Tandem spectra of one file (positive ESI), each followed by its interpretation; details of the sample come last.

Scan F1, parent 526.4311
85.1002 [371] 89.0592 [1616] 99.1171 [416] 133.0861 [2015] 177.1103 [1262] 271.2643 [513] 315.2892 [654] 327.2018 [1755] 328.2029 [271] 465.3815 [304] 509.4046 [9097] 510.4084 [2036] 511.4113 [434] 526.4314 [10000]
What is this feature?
Likely formula C27H56O8 ([M+NH4]+, ion C27H60NO8+). Class: Organooxygen compounds. RT 6.8 min.
Peaks: 526.4314: precursor; 509.4046: C27H57O8+ (loss of NH3); 327.2018: C14H31O8+; 271.2643: C17H35O2+; 99.1171: C7H15+; 85.1002: C6H13+
Candidates for C27H56O8 [M+NH4]+, with the chance of each: 23% CCCCCCCCCCCCCOCCOCCOCCOCCOCCOCCOCCO; 16% CC(C)CCCCCCCCCCOCCOCCOCCOCCOCCOCCOCCO; 61% none of these

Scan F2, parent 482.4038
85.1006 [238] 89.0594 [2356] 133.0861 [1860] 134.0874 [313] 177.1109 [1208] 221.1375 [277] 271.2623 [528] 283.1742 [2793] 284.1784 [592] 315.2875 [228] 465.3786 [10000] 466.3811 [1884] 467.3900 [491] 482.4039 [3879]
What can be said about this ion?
Likely formula C25H52O7 ([M+NH4]+, ion C25H56NO7+). Class: Organooxygen compounds. RT 6.8 min.
Peaks: 482.4039: precursor; 465.3786: C25H53O7+ (loss of NH3); 283.1742: C12H27O7+
Candidates for C25H52O7 [M+NH4]+, with the chance of each: 33% CCCCCCCCCCCCCOCCOCCOCCOCCOCCOCCO; 15% CC(C)CCCCCCCCCCOCCOCCOCCOCCOCCOCCO; 52% none of these

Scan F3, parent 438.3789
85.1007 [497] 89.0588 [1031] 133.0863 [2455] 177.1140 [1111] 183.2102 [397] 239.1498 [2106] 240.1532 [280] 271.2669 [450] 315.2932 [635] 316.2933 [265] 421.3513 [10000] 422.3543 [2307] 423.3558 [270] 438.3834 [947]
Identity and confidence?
Likely formula C23H48O6 ([M+NH4]+, ion C23H52NO6+). Class: Organooxygen compounds. RT 6.8 min.
Peaks: 438.3834: precursor; 421.3513: C23H49O6+ (loss of NH3); 239.1498: C10H23O6+; 85.1007: C6H13+
Candidates for C23H48O6 [M+NH4]+, with the chance of each: 37% 2-[2-[2-[2-(2-tridecoxyethoxy)ethoxy]ethoxy]ethoxy]ethanol, CCCCCCCCCCCCCOCCOCCOCCOCCOCCO; 3% CCCCCCCCCCC(C)COCCOCCOCCOCCOCCO (in silico); 60% none of these

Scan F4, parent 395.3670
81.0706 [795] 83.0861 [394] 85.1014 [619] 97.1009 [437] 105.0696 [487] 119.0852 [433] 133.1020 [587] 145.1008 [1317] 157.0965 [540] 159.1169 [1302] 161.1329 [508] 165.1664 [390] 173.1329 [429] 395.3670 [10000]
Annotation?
The ion is C29H47+. RT 7.0 min.
Peaks: 395.3670: precursor; 173.1329: C13H17+; 161.1329: C12H17+; 159.1169: C12H15+; 145.1008: C11H13+; 119.0852: C9H11+; 105.0696: C8H9+; 97.1009: C7H13+; 85.1014: C6H13+; 83.0861: C6H11+; 81.0706: C6H9+

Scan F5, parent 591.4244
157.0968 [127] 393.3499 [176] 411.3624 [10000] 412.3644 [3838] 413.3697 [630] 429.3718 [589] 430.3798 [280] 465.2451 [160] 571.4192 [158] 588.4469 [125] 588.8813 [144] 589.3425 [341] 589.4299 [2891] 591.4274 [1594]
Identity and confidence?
Likely formula C35H58O7 ([M+H]+, ion C35H59O7+). RT 7.1 min.
Peaks: 591.4274: precursor; 429.3718: C29H49O2+; 411.3624: C29H47O+
Candidates for C35H58O7 [M+H]+, with the chance of each: 47% CCC(CCC(C)C1CCC2C3C(=O)C=C4CC(OC5OC(CO)C(O)C(O)C5O)CCC4(C)C3CCC12C)C(C)C; 53% none of these

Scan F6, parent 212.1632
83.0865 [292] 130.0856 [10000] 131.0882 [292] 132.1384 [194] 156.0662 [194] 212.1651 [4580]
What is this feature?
Likely formula C12H21NO2 ([M+H]+, ion C12H22NO2+). RT 10.1 min.
Peaks: 212.1651: precursor; 130.0856: C6H12NO2+ (loss of C6H10)

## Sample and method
Organism: Homo sapiens
Mass spectrometer: maXis
Material: feces
Project: Danone fermentation study
Tags: fecal, fermentation, fermented foods
